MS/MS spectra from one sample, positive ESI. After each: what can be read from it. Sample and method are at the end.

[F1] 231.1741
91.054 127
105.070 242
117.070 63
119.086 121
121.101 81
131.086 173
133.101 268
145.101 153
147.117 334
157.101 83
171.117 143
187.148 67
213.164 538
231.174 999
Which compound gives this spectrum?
Ion formula C16H23O+; adduct and structure open. RT 9.2 min.
Assigned peaks: 231.174: precursor; 213.164: C16H21+ loss of H2O; 187.148: C14H19+ loss of C2H4O; 171.117: C13H15+ loss of C3H8O; 147.117: C11H15+ loss of C5H8O; 133.101: C10H13+ loss of C6H10O; 131.086: C10H11+; 121.101: C9H13+; 119.086: C9H11+; 117.070: C9H9+; 105.070: C8H9+; 91.054: C7H7+

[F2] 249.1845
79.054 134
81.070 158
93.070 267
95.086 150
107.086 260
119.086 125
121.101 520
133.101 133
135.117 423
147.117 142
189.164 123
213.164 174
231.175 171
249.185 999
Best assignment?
Ion formula C16H25O2+; adduct and structure open. RT 9.2 min.
Assigned peaks: 249.185: precursor; 231.175: C16H23O+ loss of H2O; 213.164: C16H21+ loss of 2 H2O; 189.164: C14H21+ loss of C2H4O2; 147.117: C11H15+; 135.117: C10H15+; 133.101: C10H13+; 121.101: C9H13+; 119.086: C9H11+; 107.086: C8H11+; 95.086: C7H11+; 93.070: C7H9+; 81.070: C6H9+; 79.054: C6H7+

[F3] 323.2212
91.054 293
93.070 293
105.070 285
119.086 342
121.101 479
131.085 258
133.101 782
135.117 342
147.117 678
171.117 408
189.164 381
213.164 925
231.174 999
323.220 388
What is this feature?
Ion formula C19H31O4+; adduct and structure open. RT 9.3 min.
Assigned peaks: 323.220: precursor; 231.174: C16H23O+ loss of C3H8O3; 213.164: C16H21+; 189.164: C14H21+; 171.117: C13H15+; 147.117: C11H15+; 135.117: C10H15+; 133.101: C10H13+; 131.085: C10H11+; 121.101: C9H13+; 119.086: C9H11+; 105.070: C8H9+; 93.070: C7H9+; 91.054: C7H7+

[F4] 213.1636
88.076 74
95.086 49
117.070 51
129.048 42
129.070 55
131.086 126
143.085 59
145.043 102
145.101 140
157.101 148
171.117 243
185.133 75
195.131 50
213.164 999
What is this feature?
Ion formula C16H21+; adduct and structure open. RT 9.3 min.
Assigned peaks: 213.164: precursor; 185.133: C14H17+ loss of C2H4; 171.117: C13H15+ loss of C3H6; 143.085: C11H11+ loss of C5H10; 131.086: C10H11+ loss of C6H10; 129.070: C10H9+ loss of C6H12; 117.070: C9H9+ loss of C7H12; 95.086: C7H11+

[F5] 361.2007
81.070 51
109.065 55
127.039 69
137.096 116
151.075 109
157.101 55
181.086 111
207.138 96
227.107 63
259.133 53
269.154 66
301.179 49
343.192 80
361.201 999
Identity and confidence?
Ion formula C21H29O5+; adduct and structure open. RT 9.4 min.
Assigned peaks: 361.201: precursor; 343.192: C21H27O4+ loss of H2O; 301.179: C19H25O3+ loss of C2H4O2; 269.154: C18H21O2+ loss of C3H8O3; 259.133: C16H19O3+; 227.107: C15H15O2+; 207.138: C13H19O2+; 181.086: C10H13O3+; 151.075: C9H11O2+; 137.096: C9H13O+; 127.039: C6H7O3+; 109.065: C7H9O+; 81.070: C6H9+

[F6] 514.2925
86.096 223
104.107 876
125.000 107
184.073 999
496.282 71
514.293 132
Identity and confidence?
Lipid: LPC 18:5 (C26H44NO7P, [M+H]+). RT 9.4 min.
Assigned peaks: 514.293: precursor; 496.282: C26H43NO6P+ loss of H2O; 184.073: C5H15NO4P+; 125.000: C2H6O4P+; 104.107: C5H14NO+; 86.096: C5H12N+

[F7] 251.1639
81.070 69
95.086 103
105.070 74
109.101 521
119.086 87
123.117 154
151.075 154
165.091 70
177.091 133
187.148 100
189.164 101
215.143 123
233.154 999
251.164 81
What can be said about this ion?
Likely formula C15H22O3 ([M+H]+, ion C15H23O3+). Class: Prenol lipids. RT 9.4 min.
Assigned peaks: 251.164: precursor; 233.154: C15H21O2+ loss of H2O; 215.143: C15H19O+ loss of 2 H2O; 189.164: C14H21+ loss of CH2O3; 187.148: C14H19+ loss of CH2O2 + H2O; 177.091: C11H13O2+ loss of C4H10O; 165.091: C10H13O2+ loss of C5H10O; 151.075: C9H11O2+; 123.117: C9H15+; 119.086: C9H11+; 109.101: C8H13+; 105.070: C8H9+; 95.086: C7H11+; 81.070: C6H9+

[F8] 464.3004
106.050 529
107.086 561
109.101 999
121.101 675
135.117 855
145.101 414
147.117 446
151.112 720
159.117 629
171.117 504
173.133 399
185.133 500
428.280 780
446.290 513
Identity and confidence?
Ion formula C26H42NO6+; adduct and structure open. RT 9.5 min.
Assigned peaks: 446.290: C26H40NO5+ loss of H2O; 428.280: C26H38NO4+ loss of 2 H2O; 185.133: C14H17+; 173.133: C13H17+; 171.117: C13H15+; 159.117: C12H15+; 151.112: C10H15O+; 147.117: C11H15+; 135.117: C10H15+; 121.101: C9H13+; 109.101: C8H13+; 107.086: C8H11+; 106.050: C3H8NO3+

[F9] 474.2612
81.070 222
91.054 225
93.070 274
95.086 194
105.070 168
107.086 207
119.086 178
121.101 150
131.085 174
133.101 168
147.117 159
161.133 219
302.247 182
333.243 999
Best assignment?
Lipid: LPE 18:4 (C23H40NO7P, [M+H]+). RT 9.5 min.
Assigned peaks: 333.243: C21H33O3+; 161.133: C12H17+; 147.117: C11H15+; 133.101: C10H13+; 131.085: C10H11+; 121.101: C9H13+; 119.086: C9H11+; 107.086: C8H11+; 105.070: C8H9+; 95.086: C7H11+; 93.070: C7H9+; 91.054: C7H7+; 81.070: C6H9+

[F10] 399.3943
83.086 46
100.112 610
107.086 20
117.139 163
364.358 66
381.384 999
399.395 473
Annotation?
Likely formula C24H50N2O2 ([M+H]+, ion C24H51N2O2+). Class: Fatty Acyls. RT 9.5 min.
Assigned peaks: 399.395: precursor; 381.384: C24H49N2O+ loss of H2O; 364.358: C24H46NO+ loss of H2O + NH3; 117.139: C6H17N2+; 100.112: C6H14N+; 83.086: C6H11+
Structure candidates for C24H50N2O2 [M+H]+, most likely first: N-(6-aminohexyl)-12-hydroxyoctadecanamide, CCCCCCC(O)CCCCCCCCCCC(=O)NCCCCCCN 0.30; CCCCCCCCCCCCCCCC(O)CC(=O)NCCCCCCN (in silico) 0.04; CCCCCCCCC(O)CCCCCCCCC(=O)NCCCCCCN (in silico) 0.03; something else 0.63

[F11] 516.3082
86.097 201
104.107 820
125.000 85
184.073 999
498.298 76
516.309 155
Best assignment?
Level 3: LPC 18:4 | C26H46NO7P | [M+H]+. RT 9.5 min.
Assigned peaks: 516.309: precursor; 498.298: C26H45NO6P+ loss of H2O; 184.073: C5H15NO4P+; 125.000: C2H6O4P+; 104.107: C5H14NO+; 86.097: C5H12N+

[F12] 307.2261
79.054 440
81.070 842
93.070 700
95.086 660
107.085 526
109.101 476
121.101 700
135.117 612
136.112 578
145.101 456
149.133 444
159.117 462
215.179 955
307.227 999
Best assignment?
Ion formula C19H31O3+; adduct and structure open. RT 9.5 min.
Assigned peaks: 307.227: precursor; 215.179: C16H23+ loss of C3H8O3; 159.117: C12H15+; 149.133: C11H17+; 135.117: C10H15+; 121.101: C9H13+; 109.101: C8H13+; 107.085: C8H11+; 95.086: C7H11+; 93.070: C7H9+; 81.070: C6H9+; 79.054: C6H7+

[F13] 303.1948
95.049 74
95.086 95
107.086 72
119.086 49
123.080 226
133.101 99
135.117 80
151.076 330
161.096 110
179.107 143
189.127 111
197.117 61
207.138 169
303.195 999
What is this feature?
Ion formula C19H27O3+; adduct and structure open. RT 9.5 min.
Assigned peaks: 303.195: precursor; 207.138: C13H19O2+ loss of C6H8O; 197.117: C11H17O3+; 189.127: C13H17O+; 179.107: C11H15O2+; 161.096: C11H13O+; 151.076: C9H11O2+; 135.117: C10H15+; 133.101: C10H13+; 123.080: C8H11O+; 119.086: C9H11+; 107.086: C8H11+; 95.086: C7H11+; 95.049: C6H7O+

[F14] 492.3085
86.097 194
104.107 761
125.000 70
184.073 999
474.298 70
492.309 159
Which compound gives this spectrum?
Lipid: LPC 16:2 (C24H46NO7P, [M+H]+). RT 9.5 min.
Assigned peaks: 492.309: precursor; 474.298: C24H45NO6P+ loss of H2O; 184.073: C5H15NO4P+; 125.000: C2H6O4P+; 104.107: C5H14NO+; 86.097: C5H12N+

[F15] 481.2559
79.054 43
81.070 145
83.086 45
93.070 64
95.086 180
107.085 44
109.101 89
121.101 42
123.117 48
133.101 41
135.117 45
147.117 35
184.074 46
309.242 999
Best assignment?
Lipid LPG 16:2 (C22H41O9P, [M+H]+); chains and positions are not fixed. RT 9.6 min.
Assigned peaks: 309.242: C19H33O3+; 135.117: C10H15+; 133.101: C10H13+; 123.117: C9H15+; 121.101: C9H13+; 109.101: C8H13+; 107.085: C8H11+; 95.086: C7H11+; 93.070: C7H9+; 83.086: C6H11+; 81.070: C6H9+; 79.054: C6H7+

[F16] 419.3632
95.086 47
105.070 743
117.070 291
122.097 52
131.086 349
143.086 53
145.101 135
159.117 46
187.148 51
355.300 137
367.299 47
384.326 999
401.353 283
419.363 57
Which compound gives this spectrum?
Likely formula C26H46N2O2 ([M+H]+, ion C26H47N2O2+). RT 9.6 min.
Assigned peaks: 419.363: precursor; 401.353: C26H45N2O+ loss of H2O; 384.326: C26H42NO+ loss of H2O + NH3; 355.300: C25H39O+ loss of CH8N2O; 187.148: C14H19+; 159.117: C12H15+; 143.086: C11H11+; 131.086: C10H11+; 122.097: C8H12N+; 117.070: C9H9+; 105.070: C8H9+; 95.086: C7H11+

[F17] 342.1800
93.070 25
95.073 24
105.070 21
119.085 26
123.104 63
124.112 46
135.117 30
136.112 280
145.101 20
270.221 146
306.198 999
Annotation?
Unknown. RT 9.6 min.

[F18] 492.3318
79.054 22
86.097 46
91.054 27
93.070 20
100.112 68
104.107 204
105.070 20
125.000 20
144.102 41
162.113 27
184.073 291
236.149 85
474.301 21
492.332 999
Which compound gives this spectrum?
Lipid: LDGTS 18:5 (C28H45NO6, [M+H]+). RT 9.6 min.
Assigned peaks: 492.332: precursor; 236.149: C10H22NO5+; 162.113: C7H16NO3+; 144.102: C7H14NO2+; 105.070: C8H9+; 100.112: C6H14N+; 93.070: C7H9+; 91.054: C7H7+; 79.054: C6H7+

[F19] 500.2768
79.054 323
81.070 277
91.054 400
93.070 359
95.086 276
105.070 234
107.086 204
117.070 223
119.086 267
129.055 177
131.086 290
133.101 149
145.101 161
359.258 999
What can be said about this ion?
Lipid: LPE 20:5 (C25H42NO7P, [M+H]+). RT 9.6 min.
Assigned peaks: 359.258: C23H35O3+; 133.101: C10H13+; 131.086: C10H11+; 129.055: C6H9O3+; 119.086: C9H11+; 117.070: C9H9+; 107.086: C8H11+; 105.070: C8H9+; 95.086: C7H11+; 93.070: C7H9+; 91.054: C7H7+; 81.070: C6H9+; 79.054: C6H7+

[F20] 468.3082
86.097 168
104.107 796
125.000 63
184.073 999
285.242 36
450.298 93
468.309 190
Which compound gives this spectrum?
LPC 14:0, C22H46NO7P, [M+H]+; lysophosphatidylcholine by its class-specific fragments. RT 9.7 min.
Assigned peaks: 468.309: precursor; 450.298: C22H45NO6P+ loss of H2O; 184.073: C5H15NO4P+; 125.000: C2H6O4P+; 104.107: C5H14NO+; 86.097: C5H12N+

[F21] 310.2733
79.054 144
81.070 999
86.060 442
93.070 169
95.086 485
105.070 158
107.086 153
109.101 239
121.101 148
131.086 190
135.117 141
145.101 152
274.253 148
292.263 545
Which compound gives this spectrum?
Ion formula C19H36NO2+; adduct and structure open. RT 9.7 min.
Assigned peaks: 292.263: C19H34NO+ loss of H2O; 274.253: C19H32N+ loss of 2 H2O; 135.117: C10H15+; 131.086: C10H11+; 121.101: C9H13+; 109.101: C8H13+; 107.086: C8H11+; 105.070: C8H9+; 95.086: C7H11+; 93.070: C7H9+; 86.060: C4H8NO+; 81.070: C6H9+; 79.054: C6H7+

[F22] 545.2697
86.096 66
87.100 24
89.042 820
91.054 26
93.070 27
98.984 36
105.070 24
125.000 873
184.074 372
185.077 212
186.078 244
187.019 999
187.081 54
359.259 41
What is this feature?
Unknown. RT 9.7 min.

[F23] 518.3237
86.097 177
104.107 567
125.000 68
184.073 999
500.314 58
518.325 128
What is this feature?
lysophosphatidylcholine; LPC 18:3; C26H48NO7P; [M+H]+. Double-bond position and branching are not determined. RT 9.8 min.
Assigned peaks: 518.325: precursor; 500.314: C26H47NO6P+ loss of H2O; 184.073: C5H15NO4P+; 125.000: C2H6O4P+; 104.107: C5H14NO+; 86.097: C5H12N+

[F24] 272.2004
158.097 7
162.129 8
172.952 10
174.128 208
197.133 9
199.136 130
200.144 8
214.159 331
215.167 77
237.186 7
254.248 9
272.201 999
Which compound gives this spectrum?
Ion formula probably C18H26NO+. RT 9.8 min.
Assigned peaks: 272.201: precursor; 215.167: C15H21N+•; 214.159: C15H20N+ loss of C3H6O; 199.136: C14H17N+•; 174.128: C12H16N+ loss of C6H10O

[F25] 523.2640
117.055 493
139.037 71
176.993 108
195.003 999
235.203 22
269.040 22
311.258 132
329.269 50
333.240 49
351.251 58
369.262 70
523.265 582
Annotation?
Likely formula C22H45O10P ([M+Na]+, ion C22H45NaO10P+). Class: Glycerophospholipids. RT 9.8 min.
Assigned peaks: 523.265: precursor; 369.262: C19H38NaO5+; 351.251: C19H36NaO4+; 329.269: C19H37O4+; 311.258: C19H35O3+; 195.003: C3H9NaO6P+; 176.993: C3H7NaO5P+; 139.037: C5H8NaO3+; 117.055: C5H9O3+

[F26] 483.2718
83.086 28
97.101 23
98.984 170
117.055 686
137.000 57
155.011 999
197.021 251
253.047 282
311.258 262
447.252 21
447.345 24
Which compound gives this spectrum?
Lipid LPG 16:1 (C22H43O9P, [M+H]+); chains and positions are not fixed. RT 9.8 min.
Assigned peaks: 311.258: C19H35O3+; 253.047: C8H14O7P+; 197.021: C5H10O6P+; 155.011: C3H8O5P+; 137.000: C3H6O4P+; 117.055: C5H9O3+; 98.984: H4O4P+

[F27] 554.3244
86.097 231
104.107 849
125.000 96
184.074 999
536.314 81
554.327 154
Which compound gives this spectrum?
Lipid: LPC 21:6 (C29H48NO7P, [M+H]+). RT 9.9 min.
Assigned peaks: 554.327: precursor; 536.314: C29H47NO6P+ loss of H2O; 184.074: C5H15NO4P+; 125.000: C2H6O4P+; 104.107: C5H14NO+; 86.097: C5H12N+

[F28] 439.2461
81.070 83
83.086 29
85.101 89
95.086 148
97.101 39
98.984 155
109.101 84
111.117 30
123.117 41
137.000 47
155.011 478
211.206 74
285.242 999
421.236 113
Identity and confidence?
Ion formula C20H40O8P+; adduct and structure open. Class: Glycerophospholipids. RT 9.9 min.
Assigned peaks: 421.236: C20H38O7P+ loss of H2O; 285.242: C17H33O3+; 211.206: C14H27O+; 155.011: C3H8O5P+; 137.000: C3H6O4P+; 123.117: C9H15+; 109.101: C8H13+; 98.984: H4O4P+; 95.086: C7H11+; 85.101: C6H13+; 81.070: C6H9+

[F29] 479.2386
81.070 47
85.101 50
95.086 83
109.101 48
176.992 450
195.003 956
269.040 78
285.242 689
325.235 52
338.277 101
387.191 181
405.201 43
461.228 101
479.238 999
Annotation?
Lipid LPG 14:0 (C20H41O9P, [M+Na]+); chains and positions are not fixed. RT 9.9 min.
Assigned peaks: 479.238: precursor; 461.228: C20H39NaO8P+ loss of H2O; 405.201: C17H35NaO7P+ loss of C3H6O2; 387.191: C17H33NaO6P+ loss of C3H8O3; 325.235: C17H34NaO4+; 285.242: C17H33O3+; 269.040: C6H15NaO8P+; 195.003: C3H9NaO6P+; 176.992: C3H7NaO5P+; 109.101: C8H13+; 95.086: C7H11+; 85.101: C6H13+; 81.070: C6H9+

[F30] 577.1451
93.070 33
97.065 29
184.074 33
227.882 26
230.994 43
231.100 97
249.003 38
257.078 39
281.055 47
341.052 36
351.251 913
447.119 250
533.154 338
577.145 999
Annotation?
No annotation. RT 9.9 min.

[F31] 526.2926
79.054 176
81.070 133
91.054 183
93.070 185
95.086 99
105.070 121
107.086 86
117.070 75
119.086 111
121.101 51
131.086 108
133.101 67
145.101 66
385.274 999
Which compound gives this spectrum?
Lipid: LPE 22:6 (C27H44NO7P, [M+H]+). RT 9.9 min.
Assigned peaks: 385.274: C25H37O3+; 133.101: C10H13+; 131.086: C10H11+; 121.101: C9H13+; 119.086: C9H11+; 117.070: C9H9+; 107.086: C8H11+; 105.070: C8H9+; 95.086: C7H11+; 93.070: C7H9+; 91.054: C7H7+; 81.070: C6H9+; 79.054: C6H7+

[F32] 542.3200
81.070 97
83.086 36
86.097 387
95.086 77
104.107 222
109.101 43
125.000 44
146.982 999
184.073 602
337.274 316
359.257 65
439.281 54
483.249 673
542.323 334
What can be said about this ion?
Likely formula C26H50NO7P ([M+Na]+, ion C26H50NNaO7P+). Class: Glycerophospholipids. RT 9.9 min.
Assigned peaks: 542.323: precursor; 483.249: C23H41NaO7P+ loss of C3H9N; 337.274: C21H37O3+; 146.982: C2H5NaO4P+; 109.101: C8H13+; 104.107: C5H14NO+; 95.086: C7H11+; 86.097: C5H12N+; 81.070: C6H9+

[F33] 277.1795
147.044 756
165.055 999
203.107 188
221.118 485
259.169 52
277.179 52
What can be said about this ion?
Ion formula C17H25O3+; adduct and structure open. Class: Cinnamic acids and derivatives. RT 10.0 min.
Assigned peaks: 277.179: precursor; 259.169: C17H23O2+ loss of H2O; 221.118: C13H17O3+ loss of C4H8; 203.107: C13H15O2+ loss of C4H10O; 165.055: C9H9O3+; 147.044: C9H7O2+

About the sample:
Source given for the study: environmental samples
Instrument: Q Exactive
Study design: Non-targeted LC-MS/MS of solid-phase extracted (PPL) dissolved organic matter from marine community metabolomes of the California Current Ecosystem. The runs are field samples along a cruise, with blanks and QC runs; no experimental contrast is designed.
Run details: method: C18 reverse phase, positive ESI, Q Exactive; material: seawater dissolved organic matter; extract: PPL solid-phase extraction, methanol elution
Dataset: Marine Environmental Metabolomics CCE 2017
